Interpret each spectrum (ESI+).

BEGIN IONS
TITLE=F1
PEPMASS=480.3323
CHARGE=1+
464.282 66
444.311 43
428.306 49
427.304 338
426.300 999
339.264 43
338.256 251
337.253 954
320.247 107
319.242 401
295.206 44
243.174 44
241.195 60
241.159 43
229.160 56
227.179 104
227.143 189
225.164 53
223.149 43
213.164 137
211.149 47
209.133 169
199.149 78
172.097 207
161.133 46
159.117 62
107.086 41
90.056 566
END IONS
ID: Ala-CA, C27H45NO6, [M+H]+, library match (level 2). SMILES CC(NC(=O)CCC(C)C1CCC2C3C(O)CC4CC(O)CCC4(C)C3CC(O)C12C)C(=O)O. Retention 467 s.
Peak assignments: 90.056 = C3H8NO2+ | 107.086 = C8H11+ | 159.117 = C12H15+ | 161.133 = C12H17+ | 172.097 = C8H14NO3+ | 199.149 = C15H19+ | 209.133 = C16H17+ | 211.149 = C16H19+ | 213.164 = C16H21+ | 223.149 = C17H19+ | 225.164 = C17H21+ | 227.143 = C16H19O+ | 227.179 = C17H23+ | 229.160 = C16H21O+ | 241.159 = C17H21O+ | 241.195 = C18H25+ | 243.174 = C17H23O+ | 319.242 = C24H31+ | 337.253 = C24H33O+ | 426.300 = C27H40NO3+ (3 H2O lost) | 444.311 = C27H42NO4+ (2 H2O lost)

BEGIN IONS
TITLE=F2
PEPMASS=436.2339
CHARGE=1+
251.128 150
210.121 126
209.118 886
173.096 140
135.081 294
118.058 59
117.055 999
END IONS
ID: Ion C23H34NO7+, likely [M+NH4]+ of C23H30O7; structure open. Likely class: Benzene and substituted derivatives. Retention 469 s.
Peak assignments: 117.055 = C5H9O3+ | 173.096 = C12H13O+ | 209.118 = C12H17O3+ | 251.128 = C14H19O4+
Structure candidates for C23H30O7 [M+NH4]+, most likely first: 0.20 CC(=O)OCC(O)COc1ccc(C(C)(C)c2ccc(OCC(O)CO)cc2)cc1 (in silico) | 0.04 CC(=O)OC(CO)COc1ccc(C(C)(C)c2ccc(OCC(O)CO)cc2)cc1 (in silico) | 0.76 none of these

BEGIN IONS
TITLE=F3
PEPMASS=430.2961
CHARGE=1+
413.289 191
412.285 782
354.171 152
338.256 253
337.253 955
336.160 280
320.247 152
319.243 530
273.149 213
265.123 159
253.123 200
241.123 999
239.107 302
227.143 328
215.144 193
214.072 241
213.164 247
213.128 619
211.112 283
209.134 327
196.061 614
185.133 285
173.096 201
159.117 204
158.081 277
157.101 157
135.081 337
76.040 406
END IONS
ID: The ion is C26H40NO4+. Likely class: Steroids and steroid derivatives. Retention 469 s.
Peak assignments: 76.040 = C2H6NO2+ | 157.101 = C12H13+ | 158.081 = C7H12NO3+ | 159.117 = C12H15+ | 173.096 = C12H13O+ | 185.133 = C14H17+ | 196.061 = C9H10NO4+ | 209.134 = C16H17+ | 211.112 = C15H15O+ | 213.128 = C15H17O+ | 213.164 = C16H21+ | 215.144 = C15H19O+ | 227.143 = C16H19O+ | 241.123 = C16H17O2+ | 273.149 = C17H21O3+ | 319.243 = C24H31+ | 337.253 = C24H33O+ (C2H7NO3 lost) | 412.285 = C26H38NO3+ (H2O lost)

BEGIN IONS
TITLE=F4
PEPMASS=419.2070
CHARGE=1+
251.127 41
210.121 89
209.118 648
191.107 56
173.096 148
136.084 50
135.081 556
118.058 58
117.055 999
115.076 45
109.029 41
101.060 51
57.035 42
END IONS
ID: Ion C23H31O7+, likely [M+H]+ of C23H30O7; structure open. Likely class: Benzene and substituted derivatives. Retention 472 s.
Peak assignments: 57.035 = C3H5O+ | 101.060 = C5H9O2+ | 109.029 = C6H5O2+ | 115.076 = C6H11O2+ | 117.055 = C5H9O3+ | 173.096 = C12H13O+ | 191.107 = C12H15O2+ | 209.118 = C12H17O3+
Structure candidates for C23H30O7 [M+H]+, most likely first: 0.14 CC(=O)OCC(O)COc1ccc(C(C)(C)c2ccc(OCC(O)CO)cc2)cc1 (in silico) | 0.05 CC(=O)OC(CO)COc1ccc(C(C)(C)c2ccc(OCC(O)CO)cc2)cc1 (in silico) | 0.81 none of these

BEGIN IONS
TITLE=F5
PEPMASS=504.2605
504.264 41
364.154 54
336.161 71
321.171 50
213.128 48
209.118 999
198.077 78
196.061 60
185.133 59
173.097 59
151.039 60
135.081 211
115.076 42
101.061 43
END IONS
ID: Unassigned. Retention 473 s.

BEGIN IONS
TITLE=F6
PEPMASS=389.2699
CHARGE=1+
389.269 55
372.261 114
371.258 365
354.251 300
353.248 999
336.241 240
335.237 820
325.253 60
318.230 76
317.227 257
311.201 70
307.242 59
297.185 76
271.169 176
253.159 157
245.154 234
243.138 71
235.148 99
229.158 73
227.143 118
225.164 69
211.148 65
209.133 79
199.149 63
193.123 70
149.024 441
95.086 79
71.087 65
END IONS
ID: The ion is C24H37O4+. Likely class: Steroids and steroid derivatives. Retention 473 s.
Peak assignments: 71.087 = C5H11+ | 95.086 = C7H11+ | 149.024 = C8H5O3+ | 193.123 = C12H17O2+ | 199.149 = C15H19+ | 209.133 = C16H17+ | 211.148 = C16H19+ | 225.164 = C17H21+ | 227.143 = C16H19O+ | 243.138 = C16H19O2+ | 245.154 = C16H21O2+ | 271.169 = C18H23O2+ | 307.242 = C23H31+ (CH6O4 lost) | 311.201 = C21H27O2+ (C3H10O2 lost) | 317.227 = C24H29+ (H8O4 lost) | 325.253 = C23H33O+ (CH2O2 + H2O lost) | 335.237 = C24H31O+ (3 H2O lost) | 353.248 = C24H33O2+ (2 H2O lost) | 371.258 = C24H35O3+ (H2O lost) | 389.269 = C24H37O4+ (precursor)

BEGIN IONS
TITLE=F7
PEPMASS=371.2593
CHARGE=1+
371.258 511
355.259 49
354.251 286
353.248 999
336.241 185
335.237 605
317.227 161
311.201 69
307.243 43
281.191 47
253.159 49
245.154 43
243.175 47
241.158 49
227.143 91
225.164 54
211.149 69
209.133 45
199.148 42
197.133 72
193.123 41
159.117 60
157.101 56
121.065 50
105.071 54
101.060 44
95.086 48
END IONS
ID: Level 3: related to the [M+H-H2O]+ ion of 12-Ketolithocholic acid, CC(CCC(=O)O)C1CCC2C3CCC4CC(O)CCC4(C)C3CC(=O)C12C, with -H2 (-2.0157 Da). 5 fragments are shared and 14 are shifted. Ion formula C24H35O3+. Treat the relationship as a lead only. Co-elutes with F6, which gives this ion as a fragment: possibly formed in the source. Retention 473 s.
Peak assignments: 95.086 = C7H11+ | 105.071 = C8H9+ | 157.101 = C12H13+ | 159.117 = C12H15+ | 193.123 = C12H17O2+ | 197.133 = C15H17+ | 199.148 = C15H19+ | 209.133 = C16H17+ | 211.149 = C16H19+ | 225.164 = C17H21+ | 227.143 = C16H19O+ | 241.158 = C17H21O+ | 243.175 = C17H23O+ | 245.154 = C16H21O2+ | 253.159 = C18H21O+ | 307.243 = C23H31+ (CH2O2 + H2O lost) | 317.227 = C24H29+ (3 H2O lost) | 335.237 = C24H31O+ (2 H2O lost) | 353.248 = C24H33O2+ (H2O lost) | 371.258 = C24H35O3+ (precursor)

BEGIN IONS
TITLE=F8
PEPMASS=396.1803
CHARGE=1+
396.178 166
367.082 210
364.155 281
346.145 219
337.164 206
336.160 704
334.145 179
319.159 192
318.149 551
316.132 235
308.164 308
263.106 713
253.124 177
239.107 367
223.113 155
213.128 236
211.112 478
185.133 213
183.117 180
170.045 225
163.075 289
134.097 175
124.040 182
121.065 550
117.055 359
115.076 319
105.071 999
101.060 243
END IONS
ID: The ion is C23H26NO5+. Retention 477 s.
Peak assignments: 101.060 = C5H9O2+ | 105.071 = C8H9+ | 115.076 = C6H11O2+ | 117.055 = C5H9O3+ | 124.040 = C6H6NO2+ | 134.097 = C9H12N+ | 163.075 = C10H11O2+ | 170.045 = C7H8NO4+ | 183.117 = C14H15+ | 185.133 = C14H17+ | 211.112 = C15H15O+ | 213.128 = C15H17O+ | 223.113 = C16H15O+ | 239.107 = C16H15O2+ | 253.124 = C17H17O2+ | 263.106 = C18H15O2+ | 308.164 = C20H22NO2+ (C3H4O3 lost) | 316.132 = C21H18NO2+ (C2H8O3 lost) | 318.149 = C21H20NO2+ (C2H6O3 lost) | 319.159 = C21H21NO2+• | 334.145 = C21H20NO3+ (C2H6O2 lost) | 336.160 = C21H22NO3+ (C2H4O2 lost) | 346.145 = C22H20NO3+ (CH6O2 lost) | 364.155 = C22H22NO4+ (CH4O lost) | 396.178 = C23H26NO5+ (precursor)

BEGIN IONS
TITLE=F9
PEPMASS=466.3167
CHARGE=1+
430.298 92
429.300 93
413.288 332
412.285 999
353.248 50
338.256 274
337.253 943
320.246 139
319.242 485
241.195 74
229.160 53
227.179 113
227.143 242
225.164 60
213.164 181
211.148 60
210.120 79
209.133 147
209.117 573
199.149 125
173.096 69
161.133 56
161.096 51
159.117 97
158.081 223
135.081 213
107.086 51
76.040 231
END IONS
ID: Tentative: glycocholic acid (C26H43NO6, [M+H]+), OC1CC2CC(O)CCC2(C)C2CC(O)C3(C)C(C(C)CCC(=O)NCC(=O)O)CCC3C12, or a close isomer. (Lipids and lipid-like molecules > Steroids and steroid derivatives). Retention 479 s.
Peak assignments: 76.040 = C2H6NO2+ | 107.086 = C8H11+ | 158.081 = C7H12NO3+ | 159.117 = C12H15+ | 161.133 = C12H17+ | 199.149 = C15H19+ | 209.133 = C16H17+ | 211.148 = C16H19+ | 213.164 = C16H21+ | 225.164 = C17H21+ | 227.143 = C16H19O+ | 229.160 = C16H21O+ | 241.195 = C18H25+ | 319.242 = C24H31+ | 337.253 = C24H33O+ | 412.285 = C26H38NO3+ (3 H2O lost) | 430.298 = C26H40NO4+ (2 H2O lost)

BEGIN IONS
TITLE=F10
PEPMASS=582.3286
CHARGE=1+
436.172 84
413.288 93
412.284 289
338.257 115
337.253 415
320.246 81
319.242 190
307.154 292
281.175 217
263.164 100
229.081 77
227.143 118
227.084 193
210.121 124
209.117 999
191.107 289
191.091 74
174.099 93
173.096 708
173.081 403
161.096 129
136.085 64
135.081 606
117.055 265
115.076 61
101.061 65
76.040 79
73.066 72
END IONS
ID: The ion is C30H48NO10+. Likely class: Benzene and substituted derivatives. Retention 480 s.
Peak assignments: 73.066 = C4H9O+ | 101.061 = C5H9O2+ | 115.076 = C6H11O2+ | 117.055 = C5H9O3+ | 161.096 = C11H13O+ | 173.081 = C8H13O4+ | 173.096 = C12H13O+ | 191.091 = C8H15O5+ | 191.107 = C12H15O2+ | 209.117 = C12H17O3+ | 227.143 = C16H19O+ | 263.164 = C16H23O3+ | 281.175 = C16H25O4+ | 307.154 = C17H23O5+ | 319.242 = C24H31+ | 337.253 = C24H33O+ | 412.284 = C26H38NO3+

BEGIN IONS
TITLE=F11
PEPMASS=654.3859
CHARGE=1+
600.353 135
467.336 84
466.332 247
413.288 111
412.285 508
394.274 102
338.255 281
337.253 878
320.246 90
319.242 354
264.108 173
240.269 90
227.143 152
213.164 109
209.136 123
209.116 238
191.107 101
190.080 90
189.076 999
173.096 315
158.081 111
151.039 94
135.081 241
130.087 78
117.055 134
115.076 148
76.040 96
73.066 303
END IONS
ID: Ion C34H56NO11+, likely [M+H]+ of C34H55NO11; structure open. Likely class: Steroids and steroid derivatives. Retention 481 s.
Peak assignments: 73.066 = C4H9O+ | 76.040 = C2H6NO2+ | 115.076 = C6H11O2+ | 117.055 = C5H9O3+ | 130.087 = C6H12NO2+ | 151.039 = C8H7O3+ | 158.081 = C7H12NO3+ | 173.096 = C12H13O+ | 189.076 = C8H13O5+ | 191.107 = C12H15O2+ | 213.164 = C16H21+ | 227.143 = C16H19O+ | 240.269 = C16H34N+ | 264.108 = C10H18NO7+ | 319.242 = C24H31+ | 337.253 = C24H33O+ | 394.274 = C23H38O5+• | 412.285 = C26H38NO3+ | 466.332 = C27H46O6+• | 600.353 = C34H50NO8+ (3 H2O lost)

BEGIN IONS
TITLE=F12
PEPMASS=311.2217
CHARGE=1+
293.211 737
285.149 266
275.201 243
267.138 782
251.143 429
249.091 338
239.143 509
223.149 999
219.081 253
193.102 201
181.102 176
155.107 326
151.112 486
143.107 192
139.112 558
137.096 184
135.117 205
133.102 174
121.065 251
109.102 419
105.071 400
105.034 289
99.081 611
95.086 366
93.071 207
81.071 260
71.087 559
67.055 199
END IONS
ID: The ion is C18H31O4+. Retention 496 s.
Peak assignments: 67.055 = C5H7+ | 71.087 = C5H11+ | 81.071 = C6H9+ | 93.071 = C7H9+ | 95.086 = C7H11+ | 99.081 = C6H11O+ | 105.034 = C7H5O+ | 105.071 = C8H9+ | 109.102 = C8H13+ | 133.102 = C10H13+ | 135.117 = C10H15+ | 137.096 = C9H13O+ | 139.112 = C9H15O+ | 143.107 = C8H15O2+ | 151.112 = C10H15O+ | 155.107 = C9H15O2+ | 223.149 = C17H19+ (CH12O4 lost) | 275.201 = C18H27O2+ (2 H2O lost) | 293.211 = C18H29O3+ (H2O lost)

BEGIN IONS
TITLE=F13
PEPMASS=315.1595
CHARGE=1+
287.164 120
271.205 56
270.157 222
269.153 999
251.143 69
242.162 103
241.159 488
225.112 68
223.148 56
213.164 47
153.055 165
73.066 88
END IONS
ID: Ion C19H23O4+, likely [M+H]+ of C19H22O4; structure open. Retention 498 s.
Peak assignments: 73.066 = C4H9O+ | 153.055 = C8H9O3+ | 213.164 = C16H21+ | 223.148 = C17H19+ (C2H4O4 lost) | 225.112 = C12H17O4+ (C7H6 lost) | 241.159 = C17H21O+ (C2H2O3 lost) | 251.143 = C18H19O+ (CH2O2 + H2O lost) | 269.153 = C18H21O2+ (CH2O2 lost) | 287.164 = C18H23O3+ (CO lost)
Structure candidates for C19H22O4 [M+H]+, most likely first: 0.12 C=C(C)C1OC(=O)C=C2C1=CC1OC(=O)C3(C)CCCC2(C)C13 | 0.04 Gibberellin A120, C=C1CC23CC1CCC2C12C=CCC(C)(C(=O)O1)C2C3C(=O)O | 0.84 none of these

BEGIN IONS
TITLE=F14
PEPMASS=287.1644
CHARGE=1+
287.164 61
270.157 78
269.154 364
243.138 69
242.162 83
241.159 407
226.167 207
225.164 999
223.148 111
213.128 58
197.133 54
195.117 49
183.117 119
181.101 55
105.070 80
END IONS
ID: The ion is C18H23O3+. Retention 498 s.
Peak assignments: 105.070 = C8H9+ | 181.101 = C14H13+ | 183.117 = C14H15+ | 195.117 = C15H15+ (C3H8O3 lost) | 197.133 = C15H17+ (C3H6O3 lost) | 213.128 = C15H17O+ (C3H6O2 lost) | 223.148 = C17H19+ (CH2O2 + H2O lost) | 225.164 = C17H21+ (CH2O3 lost) | 241.159 = C17H21O+ (CH2O2 lost) | 243.138 = C16H19O2+ (C2H4O lost) | 269.154 = C18H21O2+ (H2O lost) | 287.164 = C18H23O3+ (precursor)

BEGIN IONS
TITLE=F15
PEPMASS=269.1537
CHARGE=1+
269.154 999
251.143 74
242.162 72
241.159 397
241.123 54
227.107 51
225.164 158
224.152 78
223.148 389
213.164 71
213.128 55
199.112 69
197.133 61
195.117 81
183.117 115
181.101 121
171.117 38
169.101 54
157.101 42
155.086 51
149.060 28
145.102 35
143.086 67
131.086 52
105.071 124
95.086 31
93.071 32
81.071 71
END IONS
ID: The ion is C18H21O2+. Retention 499 s.
Peak assignments: 81.071 = C6H9+ | 93.071 = C7H9+ | 95.086 = C7H11+ | 105.071 = C8H9+ | 131.086 = C10H11+ | 143.086 = C11H11+ | 145.102 = C11H13+ | 149.060 = C9H9O2+ | 155.086 = C12H11+ | 157.101 = C12H13+ | 169.101 = C13H13+ | 171.117 = C13H15+ (C5H6O2 lost) | 181.101 = C14H13+ (C4H8O2 lost) | 183.117 = C14H15+ (C4H6O2 lost) | 195.117 = C15H15+ (C3H6O2 lost) | 197.133 = C15H17+ (C3H4O2 lost) | 199.112 = C14H15O+ (C4H6O lost) | 213.128 = C15H17O+ (C3H4O lost) | 213.164 = C16H21+ (C2O2 lost) | 223.148 = C17H19+ (CH2O2 lost) | 225.164 = C17H21+ (CO2 lost) | 227.107 = C15H15O2+ (C3H6 lost) | 241.123 = C16H17O2+ (C2H4 lost) | 241.159 = C17H21O+ (CO lost) | 251.143 = C18H19O+ (H2O lost) | 269.154 = C18H21O2+ (precursor)

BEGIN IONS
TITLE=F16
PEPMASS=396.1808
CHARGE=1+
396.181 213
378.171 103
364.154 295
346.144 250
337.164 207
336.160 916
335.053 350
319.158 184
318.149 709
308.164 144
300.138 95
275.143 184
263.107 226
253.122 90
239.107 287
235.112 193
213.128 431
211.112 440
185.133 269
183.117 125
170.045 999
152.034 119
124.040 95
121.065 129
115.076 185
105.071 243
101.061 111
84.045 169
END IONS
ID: The ion is C23H26NO5+. Retention 499 s.
Peak assignments: 84.045 = C4H6NO+ | 101.061 = C5H9O2+ | 105.071 = C8H9+ | 115.076 = C6H11O2+ | 124.040 = C6H6NO2+ | 152.034 = C7H6NO3+ | 170.045 = C7H8NO4+ | 183.117 = C14H15+ | 185.133 = C14H17+ | 211.112 = C15H15O+ | 213.128 = C15H17O+ | 235.112 = C17H15O+ | 239.107 = C16H15O2+ | 263.107 = C18H15O2+ | 275.143 = C20H19O+ | 300.138 = C21H18NO+ (C2H8O4 lost) | 308.164 = C20H22NO2+ (C3H4O3 lost) | 318.149 = C21H20NO2+ (C2H6O3 lost) | 319.158 = C21H21NO2+• | 336.160 = C21H22NO3+ (C2H4O2 lost) | 346.144 = C22H20NO3+ (CH6O2 lost) | 364.154 = C22H22NO4+ (CH4O lost) | 378.171 = C23H24NO4+ (H2O lost) | 396.181 = C23H26NO5+ (precursor)

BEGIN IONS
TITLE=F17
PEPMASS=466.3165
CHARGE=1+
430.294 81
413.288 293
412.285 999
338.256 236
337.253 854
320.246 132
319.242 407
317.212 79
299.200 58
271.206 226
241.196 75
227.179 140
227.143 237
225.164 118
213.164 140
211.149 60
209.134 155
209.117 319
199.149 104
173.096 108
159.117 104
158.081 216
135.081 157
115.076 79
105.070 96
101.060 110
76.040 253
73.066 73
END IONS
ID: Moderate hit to glycocholic acid, CC(CCC(=O)NCC(=O)O)C1CCC2C3C(O)CC4CC(O)CCC4(C)C3CC(O)C12C; C26H43NO6 as [M+H]+. The formula is firmer than the structure. Class: Lipids and lipid-like molecules / Steroids and steroid derivatives. Retention 500 s.
Peak assignments: 76.040 = C2H6NO2+ | 105.070 = C8H9+ | 158.081 = C7H12NO3+ | 159.117 = C12H15+ | 199.149 = C15H19+ | 209.134 = C16H17+ | 211.149 = C16H19+ | 213.164 = C16H21+ | 225.164 = C17H21+ | 227.143 = C16H19O+ | 241.196 = C18H25+ | 319.242 = C24H31+ | 337.253 = C24H33O+ | 412.285 = C26H38NO3+ (3 H2O lost) | 430.294 = C26H40NO4+ (2 H2O lost)

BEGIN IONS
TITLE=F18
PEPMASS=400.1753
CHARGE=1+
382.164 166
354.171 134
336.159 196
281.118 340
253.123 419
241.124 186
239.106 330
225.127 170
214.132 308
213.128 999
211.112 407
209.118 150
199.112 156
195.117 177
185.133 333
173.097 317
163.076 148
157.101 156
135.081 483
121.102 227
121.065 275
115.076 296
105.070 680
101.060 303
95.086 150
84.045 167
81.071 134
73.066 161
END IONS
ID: Ion C22H26NO6+, likely [M+H]+ of C22H25NO6; structure open. Retention 502 s.
Peak assignments: 73.066 = C4H9O+ | 81.071 = C6H9+ | 84.045 = C4H6NO+ | 95.086 = C7H11+ | 101.060 = C5H9O2+ | 105.070 = C8H9+ | 115.076 = C6H11O2+ | 121.102 = C9H13+ | 157.101 = C12H13+ | 163.076 = C10H11O2+ | 173.097 = C12H13O+ | 185.133 = C14H17+ | 195.117 = C15H15+ | 199.112 = C14H15O+ | 209.118 = C12H17O3+ | 211.112 = C15H15O+ | 213.128 = C15H17O+ | 225.127 = C16H17O+ | 239.106 = C16H15O2+ | 241.124 = C16H17O2+ | 253.123 = C17H17O2+ | 281.118 = C18H17O3+ | 336.159 = C21H22NO3+ (CH2O2 + H2O lost) | 354.171 = C21H24NO4+ (CH2O2 lost) | 382.164 = C22H24NO5+ (H2O lost)

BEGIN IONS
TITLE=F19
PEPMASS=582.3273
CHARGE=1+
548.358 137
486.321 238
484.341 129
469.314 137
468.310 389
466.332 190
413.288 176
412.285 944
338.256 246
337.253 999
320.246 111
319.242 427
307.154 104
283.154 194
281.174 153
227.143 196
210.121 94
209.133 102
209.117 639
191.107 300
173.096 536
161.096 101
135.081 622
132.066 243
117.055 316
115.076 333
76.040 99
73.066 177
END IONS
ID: The ion is C30H48NO10+. Likely class: Benzene and substituted derivatives. Retention 506 s.
Peak assignments: 73.066 = C4H9O+ | 115.076 = C6H11O2+ | 117.055 = C5H9O3+ | 161.096 = C11H13O+ | 173.096 = C12H13O+ | 191.107 = C12H15O2+ | 209.117 = C12H17O3+ | 209.133 = C16H17+ | 227.143 = C16H19O+ | 281.174 = C16H25O4+ | 283.154 = C15H23O5+ | 307.154 = C17H23O5+ | 319.242 = C24H31+ | 337.253 = C24H33O+ | 412.285 = C26H38NO3+ | 466.332 = C27H46O6+• | 468.310 = C29H42NO4+ | 484.341 = C27H48O7+• | 486.321 = C29H44NO5+ (CH4O5 lost)

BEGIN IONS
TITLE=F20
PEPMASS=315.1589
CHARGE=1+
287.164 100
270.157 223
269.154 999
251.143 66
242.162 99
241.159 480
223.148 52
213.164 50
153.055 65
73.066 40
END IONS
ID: Ion C19H23O4+, likely [M+H]+ of C19H22O4; structure open. Retention 508 s.
Peak assignments: 73.066 = C4H9O+ | 153.055 = C8H9O3+ | 213.164 = C16H21+ | 223.148 = C17H19+ (C2H4O4 lost) | 241.159 = C17H21O+ (C2H2O3 lost) | 251.143 = C18H19O+ (CH2O2 + H2O lost) | 269.154 = C18H21O2+ (CH2O2 lost) | 287.164 = C18H23O3+ (CO lost)
Structure candidates for C19H22O4 [M+H]+, most likely first: 0.12 C=C(C)C1OC(=O)C=C2C1=CC1OC(=O)C3(C)CCCC2(C)C13 | 0.04 Gibberellin A120, C=C1CC23CC1CCC2C12C=CCC(C)(C(=O)O1)C2C3C(=O)O | 0.84 none of these

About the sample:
Organism: Fusarium fujikuroi
Acquired on: Q Exactive
Medium: low-nitrogen ICI medium (6 mM NH4NO3)
Material: culture extract
Treatment: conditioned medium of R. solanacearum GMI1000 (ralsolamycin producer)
Study: Fusarium
